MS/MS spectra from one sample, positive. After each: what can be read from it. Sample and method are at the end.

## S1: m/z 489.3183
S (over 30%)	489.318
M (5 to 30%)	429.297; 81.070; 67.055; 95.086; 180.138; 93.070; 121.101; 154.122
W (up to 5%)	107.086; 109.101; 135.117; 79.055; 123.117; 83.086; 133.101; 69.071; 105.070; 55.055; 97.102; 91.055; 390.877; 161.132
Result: C27H46NaO6+; most likely C27H46O6 as [M+Na]+. No structure assigned. Retention time: 7.1 min.
Peak formulas, by exact mass: 489.318: C27H46NaO6+ (precursor); 429.297: C25H42NaO4+ (loss of C2H4O2); 135.117: C10H15+; 133.101: C10H13+; 123.117: C9H15+; 121.101: C9H13+; 109.101: C8H13+; 107.086: C8H11+; 105.070: C8H9+; 97.102: C7H13+; 95.086: C7H11+; 93.070: C7H9+; 91.055: C7H7+; 83.086: C6H11+; 81.070: C6H9+; 79.055: C6H7+; 69.071: C5H9+; 67.055: C5H7+; 55.055: C4H7+

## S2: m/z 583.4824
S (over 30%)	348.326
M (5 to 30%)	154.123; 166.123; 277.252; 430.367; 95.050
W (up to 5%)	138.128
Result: Best formula C37H62N2O3 as [M+H]+; not identified further. Retention time: 7.2 min.
Peak formulas, by exact mass: 430.367: C28H48NO2+; 348.326: C23H42NO+; 277.252: C19H33O+; 166.123: C10H16NO+; 154.123: C9H16NO+; 95.050: C6H7O+

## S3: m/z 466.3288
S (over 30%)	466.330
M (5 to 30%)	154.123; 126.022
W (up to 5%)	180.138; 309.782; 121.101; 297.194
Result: The ion is C28H45NNaO3+. This ion alone may not settle the call. Retention time: 7.1 min.
Peak formulas, by exact mass: 466.330: C28H45NNaO3+ (precursor); 180.138: C11H18NO+; 154.123: C9H16NO+; 121.101: C9H13+

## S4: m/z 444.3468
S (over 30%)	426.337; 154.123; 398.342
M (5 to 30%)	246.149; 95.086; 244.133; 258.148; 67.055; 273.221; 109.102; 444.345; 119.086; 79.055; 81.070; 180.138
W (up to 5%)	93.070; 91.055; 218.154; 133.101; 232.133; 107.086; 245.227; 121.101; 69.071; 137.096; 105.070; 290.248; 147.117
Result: The ion is C28H46NO3+. Retention time: 7.1 min.
Peak formulas, by exact mass: 444.345: C28H46NO3+ (precursor); 426.337: C28H44NO2+ (loss of H2O); 398.342: C27H44NO+ (loss of CH2O2); 273.221: C19H29O+; 258.148: C16H20NO2+; 246.149: C15H20NO2+; 244.133: C15H18NO2+; 232.133: C14H18NO2+; 218.154: C14H20NO+; 180.138: C11H18NO+; 154.123: C9H16NO+; 133.101: C10H13+; 119.086: C9H11+; 109.102: C8H13+; 107.086: C8H11+; 95.086: C7H11+; 93.070: C7H9+; 91.055: C7H7+; 81.070: C6H9+; 79.055: C6H7+; 67.055: C5H7+

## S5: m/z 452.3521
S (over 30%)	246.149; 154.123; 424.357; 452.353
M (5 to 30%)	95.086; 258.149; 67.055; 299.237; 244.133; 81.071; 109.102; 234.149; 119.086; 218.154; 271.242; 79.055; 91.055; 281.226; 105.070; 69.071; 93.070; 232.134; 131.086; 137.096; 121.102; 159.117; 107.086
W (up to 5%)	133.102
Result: Level 4: C30H46NO2+. Retention time: 7.1 min.
Peak formulas, by exact mass: 452.353: C30H46NO2+ (precursor); 424.357: C29H46NO+ (loss of CO); 299.237: C21H31O+; 281.226: C21H29+; 271.242: C20H31+; 258.149: C16H20NO2+; 246.149: C15H20NO2+; 244.133: C15H18NO2+; 234.149: C14H20NO2+; 232.134: C14H18NO2+; 218.154: C14H20NO+; 159.117: C12H15+; 154.123: C9H16NO+; 137.096: C9H13O+; 133.102: C10H13+; 131.086: C10H11+; 121.102: C9H13+; 119.086: C9H11+; 109.102: C8H13+; 107.086: C8H11+; 105.070: C8H9+; 95.086: C7H11+; 93.070: C7H9+; 91.055: C7H7+; 81.071: C6H9+; 79.055: C6H7+; 69.071: C5H9+; 67.055: C5H7+

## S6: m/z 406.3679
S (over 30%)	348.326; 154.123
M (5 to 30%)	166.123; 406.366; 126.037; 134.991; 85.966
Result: The ion is C26H48NO2+. Retention time: 7.2 min.
Peak formulas, by exact mass: 406.366: C26H48NO2+ (precursor); 348.326: C23H42NO+ (loss of C3H6O); 166.123: C10H16NO+; 154.123: C9H16NO+

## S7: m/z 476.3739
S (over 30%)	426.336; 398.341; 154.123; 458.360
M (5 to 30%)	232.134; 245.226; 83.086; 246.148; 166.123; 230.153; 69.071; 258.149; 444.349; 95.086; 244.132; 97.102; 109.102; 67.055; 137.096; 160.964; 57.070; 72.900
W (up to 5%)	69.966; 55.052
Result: Best ion formula, uncertain: C29H50NO4+. Retention time: 7.1 min.
Peak formulas, by exact mass: 444.349: C28H46NO3+ (loss of CH4O); 426.336: C28H44NO2+ (loss of CH6O2); 398.341: C27H44NO+ (loss of C2H6O3); 258.149: C16H20NO2+; 245.226: C18H29+; 232.134: C14H18NO2+; 166.123: C10H16NO+; 154.123: C9H16NO+; 137.096: C9H13O+; 109.102: C8H13+; 97.102: C7H13+; 95.086: C7H11+; 83.086: C6H11+; 69.071: C5H9+; 67.055: C5H7+; 57.070: C4H9+

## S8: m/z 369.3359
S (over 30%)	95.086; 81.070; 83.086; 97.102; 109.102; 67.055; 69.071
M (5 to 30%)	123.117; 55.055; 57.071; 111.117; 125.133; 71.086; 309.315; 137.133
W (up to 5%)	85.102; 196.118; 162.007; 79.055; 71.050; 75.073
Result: The ion is C23H45O3+. Retention time: 7.1 min.
Peak formulas, by exact mass: 309.315: C21H41O+ (loss of C2H4O2); 137.133: C10H17+; 125.133: C9H17+; 123.117: C9H15+; 111.117: C8H15+; 109.102: C8H13+; 97.102: C7H13+; 95.086: C7H11+; 85.102: C6H13+; 83.086: C6H11+; 81.070: C6H9+; 71.086: C5H11+; 69.071: C5H9+; 67.055: C5H7+; 57.071: C4H9+; 55.055: C4H7+

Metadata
Organism or sample type: Homo sapiens
Acquired on: Q Exactive
Material: feces
Time: visit T3
Extract: methanol-water (1:1)
Treatment: anti-inflammatory diet
Clinical group: rheumatoid arthritis
Method: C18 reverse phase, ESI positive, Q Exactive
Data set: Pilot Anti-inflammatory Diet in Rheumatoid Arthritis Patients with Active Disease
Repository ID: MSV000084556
